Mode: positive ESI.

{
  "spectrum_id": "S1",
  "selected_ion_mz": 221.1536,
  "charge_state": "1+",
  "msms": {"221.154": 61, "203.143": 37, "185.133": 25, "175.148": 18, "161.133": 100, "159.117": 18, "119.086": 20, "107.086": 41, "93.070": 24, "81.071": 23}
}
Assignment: Ion formula C14H21O2+; adduct and structure open. Elutes at 299 s.
Peaks:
221.154 C14H21O2+ (precursor)
203.143 C14H19O+ loss of H2O
185.133 C14H17+ loss of 2 H2O
175.148 C13H19+ loss of CH2O2
161.133 C12H17+ loss of C2H4O2
159.117 C12H15+ loss of C2H6O2
119.086 C9H11+ loss of C5H10O2
107.086 C8H11+ loss of C6H10O2
93.070 C7H9+ loss of C7H12O2
81.071 C6H9+ loss of C8H12O2

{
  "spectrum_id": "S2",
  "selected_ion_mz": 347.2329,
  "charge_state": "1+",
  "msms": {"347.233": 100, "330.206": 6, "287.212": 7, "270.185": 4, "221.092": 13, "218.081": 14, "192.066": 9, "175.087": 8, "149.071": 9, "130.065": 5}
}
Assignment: Likely formula C20H30N2O3 ([M+H]+, ion C20H31N2O3+). Elutes at 300 s.
Peaks:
347.233 C20H31N2O3+ (precursor)
330.206 C20H28NO3+ loss of NH3
287.212 C18H27N2O+ loss of C2H4O2
270.185 C18H24NO+ loss of C2H7NO2
221.092 C11H13N2O3+ loss of C9H18
218.081 C12H12NO3+ loss of C8H19N
192.066 C10H10NO3+ loss of C10H21N
175.087 C10H11N2O+ loss of C10H20O2
149.071 C8H9N2O+ loss of C12H22O2
130.065 C9H8N+

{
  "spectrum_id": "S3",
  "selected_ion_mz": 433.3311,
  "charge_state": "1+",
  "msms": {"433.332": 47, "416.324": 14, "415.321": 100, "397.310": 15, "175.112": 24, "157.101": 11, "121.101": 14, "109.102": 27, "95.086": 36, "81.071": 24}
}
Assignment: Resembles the [M+H-H2O]+ spectrum of cholestan-6-oxo-3,5-diol (LMST01010126) (CC(C)CCCC(C)C1CCC2C3CC(=O)C4(O)CC(O)CCC4(C)C3CCC12C, m/z 401.3414); the precursor differs by +O2. That gives C27H45O4+. Likely change: two more oxygens. Treat the relationship as a lead only. Elutes at 300 s.
Peaks:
433.332 C27H45O4+ (precursor)
415.321 C27H43O3+ loss of H2O
397.310 C27H41O2+ loss of 2 H2O
175.112 C12H15O+
157.101 C12H13+
121.101 C9H13+
109.102 C8H13+
95.086 C7H11+
81.071 C6H9+

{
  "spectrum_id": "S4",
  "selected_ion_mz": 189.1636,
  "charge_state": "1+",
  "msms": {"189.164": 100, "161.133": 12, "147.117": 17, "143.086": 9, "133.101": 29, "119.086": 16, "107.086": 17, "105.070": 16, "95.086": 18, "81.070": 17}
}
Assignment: Ion formula C14H21+; adduct and structure open. Elutes at 303 s.
Peaks:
189.164 C14H21+ (precursor)
161.133 C12H17+ loss of C2H4
147.117 C11H15+ loss of C3H6
133.101 C10H13+ loss of C4H8
119.086 C9H11+ loss of C5H10
107.086 C8H11+ loss of C6H10
105.070 C8H9+ loss of C6H12
95.086 C7H11+ loss of C7H10
81.070 C6H9+ loss of C8H12

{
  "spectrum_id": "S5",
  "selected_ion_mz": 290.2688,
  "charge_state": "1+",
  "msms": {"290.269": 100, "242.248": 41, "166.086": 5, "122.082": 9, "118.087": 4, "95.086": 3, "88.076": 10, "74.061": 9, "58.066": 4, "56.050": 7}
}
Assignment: Ion formula C16H36NO3+; adduct and structure open. Likely class: Organonitrogen compounds. Elutes at 304 s.
Peaks:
290.269 C16H36NO3+ (precursor)
242.248 C15H32NO+ loss of CH4O2
122.082 C4H12NO3+ loss of C12H24
118.087 C5H12NO2+ loss of C11H24O
95.086 C7H11+ loss of C9H25NO3
88.076 C4H10NO+
74.061 C3H8NO+
58.066 C3H8N+
56.050 C3H6N+

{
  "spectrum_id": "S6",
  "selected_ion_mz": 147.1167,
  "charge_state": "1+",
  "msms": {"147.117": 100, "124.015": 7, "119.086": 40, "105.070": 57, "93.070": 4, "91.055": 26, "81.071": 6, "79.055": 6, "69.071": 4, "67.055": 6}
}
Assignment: Ion formula C11H15+; adduct and structure open. Elutes at 306 s.
Peaks:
147.117 C11H15+ (precursor)
119.086 C9H11+ loss of C2H4
105.070 C8H9+ loss of C3H6
93.070 C7H9+ loss of C4H6
91.055 C7H7+ loss of C4H8
81.071 C6H9+ loss of C5H6
79.055 C6H7+ loss of C5H8
69.071 C5H9+ loss of C6H6
67.055 C5H7+ loss of C6H8

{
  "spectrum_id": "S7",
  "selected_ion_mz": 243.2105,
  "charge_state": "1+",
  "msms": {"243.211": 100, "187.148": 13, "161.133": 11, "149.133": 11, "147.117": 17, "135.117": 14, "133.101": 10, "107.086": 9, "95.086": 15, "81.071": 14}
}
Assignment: Ion formula C18H27+; adduct and structure open. Elutes at 306 s.
Peaks:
243.211 C18H27+ (precursor)
187.148 C14H19+ loss of C4H8
161.133 C12H17+ loss of C6H10
149.133 C11H17+ loss of C7H10
147.117 C11H15+ loss of C7H12
135.117 C10H15+ loss of C8H12
133.101 C10H13+ loss of C8H14
107.086 C8H11+ loss of C10H16
95.086 C7H11+ loss of C11H16
81.071 C6H9+ loss of C12H18

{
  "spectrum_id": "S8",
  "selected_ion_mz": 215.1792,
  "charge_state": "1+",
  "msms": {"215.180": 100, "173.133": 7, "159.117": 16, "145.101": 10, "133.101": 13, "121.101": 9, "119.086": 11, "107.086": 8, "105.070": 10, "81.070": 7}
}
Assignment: Ion formula C16H23+; adduct and structure open. Possibly formed in the source. Elutes at 306 s.
Peaks:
215.180 C16H23+ (precursor)
173.133 C13H17+ loss of C3H6
159.117 C12H15+ loss of C4H8
145.101 C11H13+ loss of C5H10
133.101 C10H13+ loss of C6H10
121.101 C9H13+ loss of C7H10
119.086 C9H11+ loss of C7H12
107.086 C8H11+ loss of C8H12
105.070 C8H9+ loss of C8H14
81.070 C6H9+ loss of C10H14

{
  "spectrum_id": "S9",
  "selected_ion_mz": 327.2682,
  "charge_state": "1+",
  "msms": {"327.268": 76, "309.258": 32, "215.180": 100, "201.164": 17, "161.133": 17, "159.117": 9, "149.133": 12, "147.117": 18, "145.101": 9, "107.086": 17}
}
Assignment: Ion formula C23H35O+; adduct and structure open. Likely class: Steroids and steroid derivatives. Elutes at 307 s.
Peaks:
327.268 C23H35O+ (precursor)
309.258 C23H33+ loss of H2O
215.180 C16H23+ loss of C7H12O
201.164 C15H21+ loss of C8H14O
161.133 C12H17+ loss of C11H18O
159.117 C12H15+ loss of C11H20O
149.133 C11H17+ loss of C12H18O
147.117 C11H15+ loss of C12H20O
145.101 C11H13+ loss of C12H22O
107.086 C8H11+

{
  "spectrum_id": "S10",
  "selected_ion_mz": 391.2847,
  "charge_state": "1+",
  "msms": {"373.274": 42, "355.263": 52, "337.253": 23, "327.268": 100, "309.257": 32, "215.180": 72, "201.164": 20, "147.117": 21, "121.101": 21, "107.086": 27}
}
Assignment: [M+H]+ of 12-Ketolithocholic acid (C24H38O4); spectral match. CC12CCC(O)CC1CCC1C2CC(=O)C2(C)C(C(C)CCC(=O)O)CCC12. Belongs to Lipids and lipid-like molecules > Steroids and steroid derivatives. Elutes at 307 s.
Peaks:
373.274 C24H37O3+ loss of H2O
355.263 C24H35O2+ loss of 2 H2O
337.253 C24H33O+ loss of 3 H2O
327.268 C23H35O+ loss of CH2O2 + H2O
309.257 C23H33+ loss of CH6O4
215.180 C16H23+ loss of C8H16O4
201.164 C15H21+ loss of C9H18O4
147.117 C11H15+
121.101 C9H13+
107.086 C8H11+

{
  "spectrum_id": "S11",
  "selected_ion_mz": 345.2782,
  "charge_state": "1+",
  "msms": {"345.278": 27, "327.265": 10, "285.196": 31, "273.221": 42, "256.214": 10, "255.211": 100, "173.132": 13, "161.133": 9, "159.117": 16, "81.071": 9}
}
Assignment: Ion formula C23H37O2+; adduct and structure open. Likely class: Steroids and steroid derivatives. Elutes at 307 s.
Peaks:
345.278 C23H37O2+ (precursor)
273.221 C19H29O+ loss of C4H8O
255.211 C19H27+ loss of C4H10O2
173.132 C13H17+ loss of C10H20O2
161.133 C12H17+ loss of C11H20O2
159.117 C12H15+ loss of C11H22O2
81.071 C6H9+
Ranked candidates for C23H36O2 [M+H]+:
CC(=O)C(C)C1CCC2C3CC=C4CC(O)CCC4(C)C3CCC12C, p=0.19
something else, p=0.81

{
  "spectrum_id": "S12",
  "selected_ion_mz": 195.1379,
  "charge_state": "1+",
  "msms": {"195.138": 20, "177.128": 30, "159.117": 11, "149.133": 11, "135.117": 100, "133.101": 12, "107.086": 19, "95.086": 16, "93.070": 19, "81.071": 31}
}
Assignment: Ion formula C12H19O2+; adduct and structure open. Likely class: Lactones. Elutes at 307 s.
Peaks:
195.138 C12H19O2+ (precursor)
177.128 C12H17O+ loss of H2O
159.117 C12H15+ loss of 2 H2O
149.133 C11H17+ loss of CH2O2
135.117 C10H15+ loss of C2H4O2
133.101 C10H13+ loss of C2H6O2
107.086 C8H11+ loss of C4H8O2
95.086 C7H11+ loss of C5H8O2
93.070 C7H9+ loss of C5H10O2
81.071 C6H9+ loss of C6H10O2

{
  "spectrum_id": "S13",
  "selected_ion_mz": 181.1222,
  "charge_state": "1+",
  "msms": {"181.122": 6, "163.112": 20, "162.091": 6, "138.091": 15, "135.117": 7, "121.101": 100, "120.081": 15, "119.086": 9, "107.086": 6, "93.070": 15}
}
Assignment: Level 4: C11H17O2+. Elutes at 307 s.
Peaks:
181.122 C11H17O2+ (precursor)
163.112 C11H15O+ loss of H2O
135.117 C10H15+ loss of CH2O2
121.101 C9H13+ loss of C2H4O2
119.086 C9H11+ loss of C2H6O2
107.086 C8H11+ loss of C3H6O2
93.070 C7H9+ loss of C4H8O2

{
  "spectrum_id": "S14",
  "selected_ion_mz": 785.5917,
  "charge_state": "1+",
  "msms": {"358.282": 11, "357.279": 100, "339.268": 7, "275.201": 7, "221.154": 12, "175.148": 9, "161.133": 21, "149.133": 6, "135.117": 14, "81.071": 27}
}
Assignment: Ion formula C48H81O8+; adduct and structure open. Likely class: Steroids and steroid derivatives. Elutes at 308 s.
Peaks:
357.279 C24H37O2+
339.268 C24H35O+
275.201 C18H27O2+
221.154 C14H21O2+
175.148 C13H19+
161.133 C12H17+
149.133 C11H17+
135.117 C10H15+
81.071 C6H9+
Ranked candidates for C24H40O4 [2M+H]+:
Hyodeoxycholic acid, CC(CCC(=O)O)C1CCC2C3CC(O)C4CC(O)CCC4(C)C3CCC12C, p=0.30
ChenoDeoxyCholic acid, CC(CCC(=O)O)C1CCC2C3C(O)CC4CC(O)CCC4(C)C3CCC12C, p=0.12
CC(CCC(=O)O)C1CCC2C3CCC4CC(O)CCC4(C)C3C(O)CC12C, p=0.04
something else, p=0.54

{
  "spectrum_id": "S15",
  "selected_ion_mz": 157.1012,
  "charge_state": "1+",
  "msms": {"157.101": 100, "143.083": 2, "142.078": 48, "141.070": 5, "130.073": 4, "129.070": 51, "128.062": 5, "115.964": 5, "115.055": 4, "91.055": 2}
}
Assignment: Ion formula C12H13+; adduct and structure open. Elutes at 312 s.
Peaks:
157.101 C12H13+ (precursor)
142.078 C11H10+•
141.070 C11H9+ loss of CH4
129.070 C10H9+ loss of C2H4
115.055 C9H7+ loss of C3H6

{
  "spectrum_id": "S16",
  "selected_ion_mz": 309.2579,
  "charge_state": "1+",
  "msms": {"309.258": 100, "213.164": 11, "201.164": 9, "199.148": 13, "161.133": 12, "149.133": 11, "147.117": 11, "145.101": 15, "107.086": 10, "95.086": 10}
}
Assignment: Ion formula C23H33+; adduct and structure open. Another ion of the same compound would help confirm this. Elutes at 312 s.
Peaks:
309.258 C23H33+ (precursor)
213.164 C16H21+ loss of C7H12
201.164 C15H21+ loss of C8H12
199.148 C15H19+ loss of C8H14
161.133 C12H17+ loss of C11H16
149.133 C11H17+ loss of C12H16
147.117 C11H15+ loss of C12H18
145.101 C11H13+ loss of C12H20
107.086 C8H11+
95.086 C7H11+

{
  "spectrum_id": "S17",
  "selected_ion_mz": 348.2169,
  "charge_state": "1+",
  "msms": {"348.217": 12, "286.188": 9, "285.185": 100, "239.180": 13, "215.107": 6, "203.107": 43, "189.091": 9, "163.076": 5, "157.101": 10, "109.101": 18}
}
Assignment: Ion formula C20H30NO4+; adduct and structure open. Likely class: Prenol lipids. Elutes at 313 s.
Peaks:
348.217 C20H30NO4+ (precursor)
285.185 C19H25O2+ loss of CH5NO2
239.180 C18H23+ loss of C2H7NO4
215.107 C14H15O2+ loss of C6H15NO2
203.107 C13H15O2+ loss of C7H15NO2
189.091 C12H13O2+ loss of C8H17NO2
163.076 C10H11O2+ loss of C10H19NO2
157.101 C12H13+ loss of C8H17NO4
109.101 C8H13+

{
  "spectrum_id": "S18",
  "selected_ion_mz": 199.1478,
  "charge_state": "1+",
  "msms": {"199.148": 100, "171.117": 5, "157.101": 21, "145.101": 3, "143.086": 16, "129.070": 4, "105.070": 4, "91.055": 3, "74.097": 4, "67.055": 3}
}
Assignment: Ion formula C15H19+; adduct and structure open. Elutes at 315 s.
Peaks:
199.148 C15H19+ (precursor)
171.117 C13H15+ loss of C2H4
157.101 C12H13+ loss of C3H6
145.101 C11H13+ loss of C4H6
143.086 C11H11+ loss of C4H8
129.070 C10H9+ loss of C5H10
105.070 C8H9+ loss of C7H10
91.055 C7H7+ loss of C8H12
67.055 C5H7+ loss of C10H12

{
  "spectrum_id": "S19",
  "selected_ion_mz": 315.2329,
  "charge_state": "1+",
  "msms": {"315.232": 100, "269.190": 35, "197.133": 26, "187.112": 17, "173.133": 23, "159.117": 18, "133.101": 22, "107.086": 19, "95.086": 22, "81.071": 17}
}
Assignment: Ion formula C21H31O2+; adduct and structure open. Elutes at 315 s.
Peaks:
315.232 C21H31O2+ (precursor)
269.190 C19H25O+ loss of C2H6O
197.133 C15H17+ loss of C6H14O2
187.112 C13H15O+ loss of C8H16O
173.133 C13H17+ loss of C8H14O2
159.117 C12H15+ loss of C9H16O2
133.101 C10H13+ loss of C11H18O2
107.086 C8H11+
95.086 C7H11+
81.071 C6H9+
Ranked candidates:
Alfaxalone, CC(=O)C1CCC2C3CCC4CC(O)CCC4(C)C3C(=O)CC12C as [M+H-H2O]+, p=0.18
5beta-dihydrodeoxycorticosterone, CC12CCC(=O)CC1CCC1C2CCC2(C)C(C(=O)CO)CCC12 as [M+H-H2O]+, p=0.06
Tetrahydrocorticosterone, CC12CC(O)C3C(CCC4CC(O)CCC43C)C1CCC2C(=O)CO as [M+H-2H2O]+, p=0.05
something else, p=0.71

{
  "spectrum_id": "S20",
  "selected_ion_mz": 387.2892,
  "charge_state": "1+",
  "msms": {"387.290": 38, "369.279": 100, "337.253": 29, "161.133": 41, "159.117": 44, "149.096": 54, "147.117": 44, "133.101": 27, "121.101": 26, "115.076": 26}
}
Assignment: Ion formula C25H39O3+; adduct and structure open. Likely class: Steroids and steroid derivatives. Elutes at 317 s.
Peaks:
387.290 C25H39O3+ (precursor)
369.279 C25H37O2+ loss of H2O
337.253 C24H33O+ loss of CH6O2
161.133 C12H17+
159.117 C12H15+
149.096 C10H13O+
147.117 C11H15+
133.101 C10H13+
121.101 C9H13+
115.076 C6H11O2+

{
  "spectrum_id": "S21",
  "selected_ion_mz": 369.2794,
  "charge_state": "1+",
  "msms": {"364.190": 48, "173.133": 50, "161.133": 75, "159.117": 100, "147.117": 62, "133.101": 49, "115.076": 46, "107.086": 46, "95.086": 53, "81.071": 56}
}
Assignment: Ion formula C25H37O2+; adduct and structure open. Likely class: Steroids and steroid derivatives. Elutes at 318 s.
Peaks:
173.133 C13H17+ loss of C12H20O2
161.133 C12H17+
159.117 C12H15+
147.117 C11H15+
133.101 C10H13+
115.076 C6H11O2+
107.086 C8H11+
95.086 C7H11+
81.071 C6H9+

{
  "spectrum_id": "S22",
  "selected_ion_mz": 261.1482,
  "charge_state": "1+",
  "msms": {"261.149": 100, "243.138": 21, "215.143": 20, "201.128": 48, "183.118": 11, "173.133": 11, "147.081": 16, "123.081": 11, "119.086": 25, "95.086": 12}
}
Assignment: Ion formula C16H21O3+; adduct and structure open. Elutes at 319 s.
Peaks:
261.149 C16H21O3+ (precursor)
243.138 C16H19O2+ loss of H2O
215.143 C15H19O+ loss of CH2O2
201.128 C14H17O+ loss of C2H4O2
183.118 C14H15+ loss of C2H6O3
173.133 C13H17+ loss of C3H4O3
147.081 C10H11O+ loss of C6H10O2
123.081 C8H11O+ loss of C8H10O2
119.086 C9H11+ loss of C7H10O3
95.086 C7H11+ loss of C9H10O3

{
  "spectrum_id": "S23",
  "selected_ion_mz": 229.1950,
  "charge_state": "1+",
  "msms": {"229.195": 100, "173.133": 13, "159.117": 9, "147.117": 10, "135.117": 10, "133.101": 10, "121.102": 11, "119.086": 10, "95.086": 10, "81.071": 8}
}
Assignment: Ion formula C17H25+; adduct and structure open. Elutes at 321 s.
Peaks:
229.195 C17H25+ (precursor)
173.133 C13H17+ loss of C4H8
159.117 C12H15+ loss of C5H10
147.117 C11H15+ loss of C6H10
135.117 C10H15+ loss of C7H10
133.101 C10H13+ loss of C7H12
121.102 C9H13+ loss of C8H12
119.086 C9H11+ loss of C8H14
95.086 C7H11+ loss of C10H14
81.071 C6H9+ loss of C11H16

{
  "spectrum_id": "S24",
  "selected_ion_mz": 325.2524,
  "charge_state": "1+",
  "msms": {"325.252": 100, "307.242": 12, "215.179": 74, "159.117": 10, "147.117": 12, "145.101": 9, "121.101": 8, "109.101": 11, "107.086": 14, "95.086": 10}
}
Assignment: Ion formula C23H33O+; adduct and structure open. Elutes at 323 s.
Peaks:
325.252 C23H33O+ (precursor)
307.242 C23H31+ loss of H2O
215.179 C16H23+ loss of C7H10O
159.117 C12H15+ loss of C11H18O
147.117 C11H15+ loss of C12H18O
145.101 C11H13+ loss of C12H20O
121.101 C9H13+
109.101 C8H13+
107.086 C8H11+
95.086 C7H11+

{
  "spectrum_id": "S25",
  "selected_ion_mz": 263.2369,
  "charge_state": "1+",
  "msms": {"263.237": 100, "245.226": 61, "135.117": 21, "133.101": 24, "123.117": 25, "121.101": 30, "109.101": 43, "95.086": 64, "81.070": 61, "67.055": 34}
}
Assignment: Ion formula C18H31O+; adduct and structure open. Likely class: Fatty Acyls. Elutes at 323 s.
Peaks:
263.237 C18H31O+ (precursor)
245.226 C18H29+ loss of H2O
135.117 C10H15+ loss of C8H16O
133.101 C10H13+ loss of C8H18O
123.117 C9H15+ loss of C9H16O
121.101 C9H13+ loss of C9H18O
109.101 C8H13+ loss of C10H18O
95.086 C7H11+ loss of C11H20O
81.070 C6H9+ loss of C12H22O
67.055 C5H7+ loss of C13H24O

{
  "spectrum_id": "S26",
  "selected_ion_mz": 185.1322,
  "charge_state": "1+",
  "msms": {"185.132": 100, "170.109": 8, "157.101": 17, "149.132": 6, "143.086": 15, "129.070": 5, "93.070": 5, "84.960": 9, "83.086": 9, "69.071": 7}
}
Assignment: Ion formula probably C14H17+. Elutes at 325 s.
Peaks:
185.132 C14H17+ (precursor)
170.109 C13H14+•
157.101 C12H13+ loss of C2H4
143.086 C11H11+ loss of C3H6
129.070 C10H9+ loss of C4H8
93.070 C7H9+ loss of C7H8
83.086 C6H11+ loss of C8H6
69.071 C5H9+ loss of C9H8

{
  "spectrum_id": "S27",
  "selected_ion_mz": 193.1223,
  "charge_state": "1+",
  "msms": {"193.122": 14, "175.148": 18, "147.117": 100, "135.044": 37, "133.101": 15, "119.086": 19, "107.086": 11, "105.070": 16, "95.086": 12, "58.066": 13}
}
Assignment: Likely formula C12H16O2 ([M+H]+, ion C12H17O2+). Elutes at 325 s.
Peaks:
193.122 C12H17O2+ (precursor)
147.117 C11H15+ loss of CH2O2
135.044 C8H7O2+ loss of C4H10
133.101 C10H13+ loss of C2H4O2
119.086 C9H11+ loss of C3H6O2
107.086 C8H11+ loss of C4H6O2
105.070 C8H9+ loss of C4H8O2
95.086 C7H11+ loss of C5H6O2
Ranked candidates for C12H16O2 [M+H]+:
Senkyunolide A, CCCCC1OC(=O)C2=C1CCC=C2, p=0.37
5-methyl-2-oxatricyclo[6.3.1.04,12]dodec-7-en-3-one, CC1CC=C2CCCC3OC(=O)C1C23, p=0.08
CCC1(C)C2OC(=O)C3C=CCCC321, p=0.03
something else, p=0.52

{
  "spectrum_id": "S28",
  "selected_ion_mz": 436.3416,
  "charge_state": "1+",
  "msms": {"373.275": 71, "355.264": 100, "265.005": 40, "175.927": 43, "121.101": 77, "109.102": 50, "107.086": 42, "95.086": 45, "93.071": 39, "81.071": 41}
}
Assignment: Ion formula C26H46NO4+; adduct and structure open. Elutes at 325 s.
Peaks:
373.275 C24H37O3+ loss of C2H9NO
355.264 C24H35O2+ loss of C2H11NO2
121.101 C9H13+
109.102 C8H13+
107.086 C8H11+
95.086 C7H11+
93.071 C7H9+
81.071 C6H9+
Ranked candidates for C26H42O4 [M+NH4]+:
CC=C1C(O)C2C(CCC3(C)C(C(C)CCC(=O)O)CCC23)C2(C)CCC(O)CC12, p=0.11
Maxacalcitol, C=C1C(=CC=C2CCCC3(C)C2CCC3C(C)OCCC(C)(C)O)CC(O)CC1O, p=0.09
CC(=O)OC1CCC2(C)C(CCC3C2CCC2(C)C(C(C)CCC(=O)O)CCC32)C1, p=0.04
something else, p=0.76

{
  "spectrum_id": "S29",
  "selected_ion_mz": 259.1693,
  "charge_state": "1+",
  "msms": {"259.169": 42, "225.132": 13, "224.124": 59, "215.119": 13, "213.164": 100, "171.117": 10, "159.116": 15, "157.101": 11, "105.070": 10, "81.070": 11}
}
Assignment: Ion formula C17H23O2+; adduct and structure open. Elutes at 326 s.
Peaks:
259.169 C17H23O2+ (precursor)
213.164 C16H21+ loss of CH2O2
171.117 C13H15+ loss of C4H8O2
159.116 C12H15+ loss of C5H8O2
157.101 C12H13+ loss of C5H10O2
105.070 C8H9+ loss of C9H14O2
81.070 C6H9+ loss of C11H14O2

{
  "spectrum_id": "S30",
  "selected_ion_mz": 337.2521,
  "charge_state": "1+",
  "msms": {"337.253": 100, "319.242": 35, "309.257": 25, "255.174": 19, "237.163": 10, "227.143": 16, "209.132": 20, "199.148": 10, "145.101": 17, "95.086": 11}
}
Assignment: Ion formula C24H33O+; adduct and structure open. Elutes at 327 s.
Peaks:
337.253 C24H33O+ (precursor)
319.242 C24H31+ loss of H2O
309.257 C23H33+ loss of CO
255.174 C18H23O+ loss of C6H10
237.163 C18H21+ loss of C6H12O
227.143 C16H19O+ loss of C8H14
209.132 C16H17+ loss of C8H16O
199.148 C15H19+ loss of C9H14O
145.101 C11H13+ loss of C13H20O
95.086 C7H11+

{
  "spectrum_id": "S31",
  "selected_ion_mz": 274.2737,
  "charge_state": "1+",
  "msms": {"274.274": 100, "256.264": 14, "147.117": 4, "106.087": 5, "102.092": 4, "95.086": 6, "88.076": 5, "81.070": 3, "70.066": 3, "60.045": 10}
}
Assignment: Ion formula C16H36NO2+; adduct and structure open. Elutes at 328 s.
Peaks:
274.274 C16H36NO2+ (precursor)
256.264 C16H34NO+ loss of H2O
95.086 C7H11+ loss of C9H25NO2
81.070 C6H9+ loss of C10H27NO2

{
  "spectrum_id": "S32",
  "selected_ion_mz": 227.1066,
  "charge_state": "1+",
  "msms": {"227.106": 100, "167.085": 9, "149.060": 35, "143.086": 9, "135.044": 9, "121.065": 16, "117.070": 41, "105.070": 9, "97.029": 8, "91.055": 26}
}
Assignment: Ion formula C15H15O2+; adduct and structure open. Elutes at 330 s.
Peaks:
227.106 C15H15O2+ (precursor)
167.085 C13H11+ loss of C2H4O2
149.060 C9H9O2+ loss of C6H6
143.086 C11H11+ loss of C4H4O2
135.044 C8H7O2+ loss of C7H8
121.065 C8H9O+ loss of C7H6O
117.070 C9H9+ loss of C6H6O2
105.070 C8H9+ loss of C7H6O2
97.029 C5H5O2+ loss of C10H10
91.055 C7H7+ loss of C8H8O2

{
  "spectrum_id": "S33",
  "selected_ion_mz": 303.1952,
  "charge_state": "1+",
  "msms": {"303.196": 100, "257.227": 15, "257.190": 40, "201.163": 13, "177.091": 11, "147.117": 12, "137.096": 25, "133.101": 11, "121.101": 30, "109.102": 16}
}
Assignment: Ion formula C19H27O3+; adduct and structure open. Likely class: Prenol lipids. Elutes at 331 s.
Peaks:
303.196 C19H27O3+ (precursor)
257.190 C18H25O+ loss of CH2O2
201.163 C15H21+ loss of C4H6O3
177.091 C11H13O2+ loss of C8H14O
147.117 C11H15+ loss of C8H12O3
137.096 C9H13O+ loss of C10H14O2
133.101 C10H13+ loss of C9H14O3
121.101 C9H13+ loss of C10H14O3
109.102 C8H13+ loss of C11H14O3

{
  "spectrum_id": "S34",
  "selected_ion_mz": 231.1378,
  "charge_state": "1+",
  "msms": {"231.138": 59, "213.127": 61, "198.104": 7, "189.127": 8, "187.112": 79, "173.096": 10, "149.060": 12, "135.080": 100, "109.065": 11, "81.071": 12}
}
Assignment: Ion formula C15H19O2+; adduct and structure open. Elutes at 332 s.
Peaks:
231.138 C15H19O2+ (precursor)
213.127 C15H17O+ loss of H2O
189.127 C13H17O+ loss of C2H2O
187.112 C13H15O+ loss of C2H4O
173.096 C12H13O+ loss of C3H6O
149.060 C9H9O2+ loss of C6H10
135.080 C9H11O+ loss of C6H8O
109.065 C7H9O+ loss of C8H10O
81.071 C6H9+ loss of C9H10O2
Ranked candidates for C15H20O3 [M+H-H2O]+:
Cc1ccc2c(c1C)OC(C)(CCC(=O)O)CC2, p=0.16
something else, p=0.84

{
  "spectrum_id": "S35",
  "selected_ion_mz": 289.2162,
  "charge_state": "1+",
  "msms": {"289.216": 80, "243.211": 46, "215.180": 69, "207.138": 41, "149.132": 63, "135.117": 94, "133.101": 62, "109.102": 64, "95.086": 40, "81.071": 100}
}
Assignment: Ion formula C19H29O2+; adduct and structure open. Elutes at 333 s.
Peaks:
289.216 C19H29O2+ (precursor)
243.211 C18H27+ loss of CH2O2
215.180 C16H23+ loss of C3H6O2
207.138 C13H19O2+ loss of C6H10
149.132 C11H17+ loss of C8H12O2
135.117 C10H15+ loss of C9H14O2
133.101 C10H13+ loss of C9H16O2
109.102 C8H13+ loss of C11H16O2
95.086 C7H11+ loss of C12H18O2
81.071 C6H9+

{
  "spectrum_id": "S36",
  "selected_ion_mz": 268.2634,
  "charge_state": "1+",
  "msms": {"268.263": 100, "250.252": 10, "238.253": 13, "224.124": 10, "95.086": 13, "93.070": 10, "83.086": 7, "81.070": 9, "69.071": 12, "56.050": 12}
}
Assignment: Ion formula C17H34NO+; adduct and structure open. Elutes at 335 s.
Peaks:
268.263 C17H34NO+ (precursor)
250.252 C17H32N+ loss of H2O
238.253 C16H32N+ loss of CH2O
95.086 C7H11+ loss of C10H23NO
93.070 C7H9+ loss of C10H25NO
83.086 C6H11+ loss of C11H23NO
81.070 C6H9+ loss of C11H25NO
69.071 C5H9+ loss of C12H25NO
56.050 C3H6N+

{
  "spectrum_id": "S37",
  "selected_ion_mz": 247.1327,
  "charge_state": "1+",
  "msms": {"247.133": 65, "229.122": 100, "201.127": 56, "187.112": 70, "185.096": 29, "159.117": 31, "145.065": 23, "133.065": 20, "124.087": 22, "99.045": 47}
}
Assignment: Ion formula C15H19O3+; adduct and structure open. Elutes at 335 s.
Peaks:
247.133 C15H19O3+ (precursor)
229.122 C15H17O2+ loss of H2O
201.127 C14H17O+ loss of CH2O2
187.112 C13H15O+ loss of C2H4O2
185.096 C13H13O+ loss of C2H6O2
159.117 C12H15+ loss of C3H4O3
145.065 C10H9O+ loss of C5H10O2
133.065 C9H9O+ loss of C6H10O2
99.045 C5H7O2+ loss of C10H12O

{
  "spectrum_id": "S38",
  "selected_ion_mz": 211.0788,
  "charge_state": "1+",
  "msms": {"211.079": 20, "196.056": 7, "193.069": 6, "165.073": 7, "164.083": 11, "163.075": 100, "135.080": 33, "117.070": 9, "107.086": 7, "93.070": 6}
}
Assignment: Ion formula C11H15O2S+; adduct and structure open. Elutes at 335 s.
Peaks:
211.079 C11H15O2S+ (precursor)
193.069 C11H13OS+ loss of H2O
165.073 C10H13S+ loss of CH2O2
164.083 C10H12O2+•
163.075 C10H11O2+ loss of CH4S
135.080 C9H11O+ loss of C2H4OS
117.070 C9H9+ loss of C2H6O2S
107.086 C8H11+ loss of C3H4O2S
93.070 C7H9+ loss of C4H6O2S

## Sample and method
Species: Rattus norvegicus
MS platform: Q Exactive
Extract: methanol-water methanol-water (1:1)
Latitude and longitude as deposited: 42.06 N, 87.67 W
Treatment: prebiotic diet (GOS and polydextrose)
Time: time point 2
Method: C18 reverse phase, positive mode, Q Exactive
Material: feces
Strain: Sprague Dawley
Study: ONR Primary - Stool and Plasma
Repository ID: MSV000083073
